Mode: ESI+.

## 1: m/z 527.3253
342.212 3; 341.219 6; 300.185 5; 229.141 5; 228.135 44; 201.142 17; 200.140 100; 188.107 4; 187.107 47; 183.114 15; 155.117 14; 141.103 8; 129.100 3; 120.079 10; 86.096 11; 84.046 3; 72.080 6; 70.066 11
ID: Likely formula C24H42N6O7 ([M+H]+, ion C24H43N6O7+). Class: Polypeptides. Estimated probability 0.95. RT 203 s.
Peak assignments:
- 300.185 C9H26N5O6+
- 188.107 C12H14NO+
- 187.107 C8H15N2O3+
- 155.117 C8H15N2O+
- 141.103 C7H13N2O+
- 120.079 C8H10N+
- 86.096 C5H12N+
- 72.080 C4H10N+
- 70.066 C4H8N+

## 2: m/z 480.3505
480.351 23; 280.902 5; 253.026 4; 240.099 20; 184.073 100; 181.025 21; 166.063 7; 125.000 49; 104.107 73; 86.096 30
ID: Likely formula C24H50NO6P ([M+H]+, ion C24H51NO6P+). Class: Glycerophospholipids. Estimated probability 0.99. RT 415 s.
Peak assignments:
- 125.000 C2H6O4P+
- 104.107 C5H14NO+
- 86.096 C5H12N+

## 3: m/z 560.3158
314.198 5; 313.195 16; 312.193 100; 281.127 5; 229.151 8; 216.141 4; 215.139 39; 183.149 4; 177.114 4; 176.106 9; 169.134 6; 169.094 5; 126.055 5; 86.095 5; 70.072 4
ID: Likely formula C28H41N5O7 ([M+H]+, ion C28H42N5O7+). Class: Polypeptides. Estimated probability 0.96. RT 210 s.
Peak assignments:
- 281.127 C17H17N2O2+
- 215.139 C10H19N2O3+
- 183.149 C10H19N2O+
- 176.106 C11H14NO+
- 169.134 C9H17N2O+
- 126.055 C6H8NO2+
- 86.095 C5H12N+
Structure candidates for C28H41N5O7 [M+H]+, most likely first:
- CC(C)C(NC(=O)C1CCCN1C(=O)C1CCCN1C(=O)C(NC(=O)C(N)Cc1ccccc1)C(C)O)C(=O)O (in silico) (22%)
- other (78%)

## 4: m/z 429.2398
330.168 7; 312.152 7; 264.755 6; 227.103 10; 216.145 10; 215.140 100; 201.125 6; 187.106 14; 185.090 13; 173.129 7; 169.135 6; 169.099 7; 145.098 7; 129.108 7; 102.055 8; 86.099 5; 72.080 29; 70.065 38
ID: Likely formula C19H32N4O7 ([M+H]+, ion C19H33N4O7+). Class: Polypeptides. Estimated probability 0.95. RT 168 s.
Peak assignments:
- 312.152 C14H22N3O5+
- 201.125 C14H17O+
- 187.106 C8H15N2O3+
- 185.090 C8H13N2O3+
- 173.129 C8H17N2O2+
- 169.099 C13H13+
- 145.098 C6H13N2O2+
- 102.055 C4H8NO2+
- 72.080 C4H10N+
- 70.065 C4H8N+
Structure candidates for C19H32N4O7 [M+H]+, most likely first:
- CC(C)C(N)C(=O)NC(CC(=O)O)C(=O)N1CCCC1C(=O)NC(C(=O)O)C(C)C (in silico) (22%)
- other (78%)

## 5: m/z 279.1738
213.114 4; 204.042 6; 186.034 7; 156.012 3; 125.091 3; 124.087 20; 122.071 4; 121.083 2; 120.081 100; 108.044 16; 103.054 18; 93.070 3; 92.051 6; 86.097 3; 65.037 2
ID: Likely formula C15H22N2O3 ([M+H]+, ion C15H23N2O3+). Class: Carboxylic acids and derivatives. Estimated probability 0.99. RT 194 s.
Peak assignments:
- 120.081 C8H10N+
- 108.044 C6H6NO+
- 103.054 C8H7+
- 92.051 C6H6N+
Structure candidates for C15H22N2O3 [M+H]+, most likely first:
- H-Phe-Leu-OH, CC(C)CC(NC(=O)C(N)Cc1ccccc1)C(=O)O (6%)
- Phenylalanylisoleucine, CCC(C)C(NC(=O)C(N)Cc1ccccc1)C(=O)O (4%)
- other (90%)

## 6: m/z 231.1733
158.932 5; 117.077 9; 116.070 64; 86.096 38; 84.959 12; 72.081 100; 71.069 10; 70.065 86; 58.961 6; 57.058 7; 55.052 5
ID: Likely formula C11H22N2O3 ([M+H]+, ion C11H23N2O3+). Class: Carboxylic acids and derivatives. Estimated probability 0.95. RT 157 s.
Peak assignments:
- 116.070 C5H10NO2+
- 86.096 C5H12N+
- 72.081 C4H10N+
- 70.065 C4H8N+
- 55.052 C4H7+
Structure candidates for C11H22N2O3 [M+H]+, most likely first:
- ValylIsoleucine, CCC(C)C(NC(=O)C(N)C(C)C)C(=O)O (7%)
- Valylleucine, CC(C)CC(NC(=O)C(N)C(C)C)C(=O)O (3%)
- other (90%)

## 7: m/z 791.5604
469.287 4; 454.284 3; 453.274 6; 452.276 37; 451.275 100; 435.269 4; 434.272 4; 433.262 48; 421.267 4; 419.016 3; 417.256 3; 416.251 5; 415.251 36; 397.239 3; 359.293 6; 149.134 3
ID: Ion formula C48H80KO6+; adduct and structure open. Another ion of the same compound would help confirm this. Estimated probability 0.95. RT 439 s.
Peak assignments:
- 453.274 C27H42KO3+
- 451.275 C24H44KO5+
- 415.251 C25H35O5+
- 359.293 C24H39O2+

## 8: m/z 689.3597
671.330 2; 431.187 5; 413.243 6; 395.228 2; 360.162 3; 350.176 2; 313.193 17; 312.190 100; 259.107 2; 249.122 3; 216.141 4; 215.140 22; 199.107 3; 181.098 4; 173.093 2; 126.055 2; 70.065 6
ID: Likely formula C33H48N6O10 ([M+H]+, ion C33H49N6O10+). Class: Polypeptides. Estimated probability 0.95. RT 217 s.
Peak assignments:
- 312.190 C15H26N3O4+
- 70.065 C4H8N+
Structure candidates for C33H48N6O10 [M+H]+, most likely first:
- CC(C)C(NC(=O)C1CCCN1C(=O)C1CCCN1C(=O)C(NC(=O)C(Cc1ccccc1)NC(=O)C(N)CCC(=O)O)C(C)O)C(=O)O (in silico) (21%)
- other (79%)

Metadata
Organism: Homo sapiens
Mass spectrometer: maXis
Preparation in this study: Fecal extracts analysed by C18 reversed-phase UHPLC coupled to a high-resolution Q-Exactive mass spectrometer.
Material: feces
Clinical group: inflammatory bowel disease
Dataset: IBD Severity Part 2 Human Samples
